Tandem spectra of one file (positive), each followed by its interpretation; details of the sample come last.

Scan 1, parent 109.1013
55.0548 <6.5> <C4H7+ (C4H6 lost)> / 67.0546 <100.0> <C5H7+ (C3H6 lost)> / 79.0544 <5.9> <C6H7+ (C2H6 lost)> /
81.0701 <28.7> <C6H9+ (C2H4 lost)> / 87.0042 <14.9> / 107.0855 <4.7> /
109.1013 <99.6> <precursor>
Best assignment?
The ion is C8H13+. (p = 1.00). Observed at 162 s.

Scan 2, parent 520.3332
87.0441 <5.3> <C4H7O2+> / 89.0598 <100.0> <C4H9O2+> / 133.0861 <57.2> <C6H13O3+> /
177.1124 <15.9> <C8H17O4+>
Best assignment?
C22H46O12, seen as [M+NH4]+; assigned to undecaethylene glycol, OCCOCCOCCOCCOCCOCCOCCOCCOCCOCCOCCO. Class: Organooxygen compounds. (p = 0.96). Observed at 172 s.
Ranked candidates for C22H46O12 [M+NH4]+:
undecaethylene glycol, OCCOCCOCCOCCOCCOCCOCCOCCOCCOCCOCCO 96%
something else 4%

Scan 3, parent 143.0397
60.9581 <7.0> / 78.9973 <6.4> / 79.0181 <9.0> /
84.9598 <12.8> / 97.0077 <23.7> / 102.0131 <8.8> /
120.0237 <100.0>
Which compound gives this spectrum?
Unknown. Observed at 217 s.

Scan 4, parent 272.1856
58.0656 <100.0> <C3H8N+> / 81.0702 <5.3> <C6H9+> / 84.9599 <12.2> /
115.0389 <4.3> <C5H7O3+> / 123.1169 <26.2> <C9H15+> / 140.1440 <9.6> <C9H18N+> /
231.0903 <21.2> / 272.1853 <96.1> <precursor>
Annotation?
C14H26NO4+; most likely C14H25NO4 as [M+H]+. No structure assigned. (p = 0.98). Observed at 135 s.
Ranked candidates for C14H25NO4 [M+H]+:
CC1(C)CC(OC(=O)CCCC(=O)O)CC(C)(C)N1 43%
COC(=O)CCC(=O)OC1CC(C)(C)NC(C)(C)C1 24%
CC(CC(=O)OC1CC(C)(C)NC(C)(C)C1)C(=O)O 10%
something else 23%

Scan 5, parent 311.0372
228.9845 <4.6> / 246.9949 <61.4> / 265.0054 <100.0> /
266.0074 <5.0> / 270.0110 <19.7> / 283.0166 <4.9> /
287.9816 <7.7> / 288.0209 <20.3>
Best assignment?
Unassigned. Observed at 50 s.

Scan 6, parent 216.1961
76.0760 <32.8> <C3H10NO+> / 85.0650 <4.0> <C5H9O+> / 116.1071 <61.8> <C6H14NO+> /
123.1169 <2.7> <C9H15+ (C3H11NO2 lost)> / 216.1961 <100.0> <precursor>
Identity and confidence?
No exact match. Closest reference: 4-Hydroxy-1-(2-hydroxyethyl)-2,2,6,6-tetramethylpiperidine, CC1(C)CC(O)CC(C)(C)N1CCO ([M+H]+ 202.1802), shifted by +14.0157 (+CH2). Ion C12H26NO2+, neutral C12H25NO2. The link is tentative. Observed at 29 s.

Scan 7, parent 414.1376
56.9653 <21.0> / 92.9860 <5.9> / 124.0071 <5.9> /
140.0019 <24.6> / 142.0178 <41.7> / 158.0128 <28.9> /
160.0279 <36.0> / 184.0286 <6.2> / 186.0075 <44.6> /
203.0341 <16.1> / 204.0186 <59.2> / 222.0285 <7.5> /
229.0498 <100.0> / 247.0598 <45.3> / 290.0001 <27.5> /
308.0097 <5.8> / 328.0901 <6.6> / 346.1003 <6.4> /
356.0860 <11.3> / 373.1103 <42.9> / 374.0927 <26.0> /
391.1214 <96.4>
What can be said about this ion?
Unassigned. Observed at 213 s.

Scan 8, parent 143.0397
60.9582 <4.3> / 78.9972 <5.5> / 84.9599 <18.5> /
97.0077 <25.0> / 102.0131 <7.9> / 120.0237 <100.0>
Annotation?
No confident match or formula. Observed at 155 s.

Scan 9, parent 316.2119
62.0605 <4.7> <C2H8NO+> / 81.0701 <6.9> <C6H9+> / 102.0914 <100.0> <C5H12NO+> /
115.0390 <4.0> <C5H7O3+> / 123.1169 <22.2> <C9H15+> / 316.2118 <39.1> <precursor>
Identity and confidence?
C16H30NO5+; most likely C16H29NO5 as [M+H]+. No structure assigned. (p = 0.92). Observed at 129 s.
Ranked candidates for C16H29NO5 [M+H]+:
COC(=O)CCC(=O)OCCN1C(C)(C)CC(O)CC1(C)C 11%
CC1(C)CC(OC(=O)CCCC(=O)O)CC(C)(C)N1CCO (in silico) 3%
COC(=O)CCC(=O)OC1CC(C)(C)N(CCO)C(C)(C)C1 (in silico) 3%
something else 83%

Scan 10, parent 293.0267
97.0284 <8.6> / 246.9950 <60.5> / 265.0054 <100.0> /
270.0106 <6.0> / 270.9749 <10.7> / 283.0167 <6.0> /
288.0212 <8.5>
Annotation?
Unknown. Observed at 49 s.

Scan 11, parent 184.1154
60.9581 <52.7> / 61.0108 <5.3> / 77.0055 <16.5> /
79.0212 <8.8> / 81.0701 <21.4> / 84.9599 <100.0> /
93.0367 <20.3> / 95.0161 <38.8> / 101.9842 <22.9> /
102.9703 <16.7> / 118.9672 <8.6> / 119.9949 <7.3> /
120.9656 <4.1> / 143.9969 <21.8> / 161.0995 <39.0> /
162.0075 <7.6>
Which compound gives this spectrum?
Unassigned. Observed at 211 s.

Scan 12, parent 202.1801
62.0605 <21.3> <C2H8NO+> / 85.0649 <4.1> <C5H9O+> / 102.0914 <60.3> <C5H12NO+> /
123.1168 <3.0> <C9H15+ (C2H9NO2 lost)> / 202.1801 <100.0> <precursor>
Annotation?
Neutral formula C11H23NO2 ([M+H]+); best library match 4-Hydroxy-1-(2-hydroxyethyl)-2,2,6,6-tetramethylpiperidine, SMILES CC1(C)CC(O)CC(C)(C)N1CCO. Observed at 21 s.

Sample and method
MS platform: Q Exactive
Method: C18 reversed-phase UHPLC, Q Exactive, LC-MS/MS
Run type: standard
Material: Sigma chemical standard mixture
Study: ONR - Primary - Standards
MassIVE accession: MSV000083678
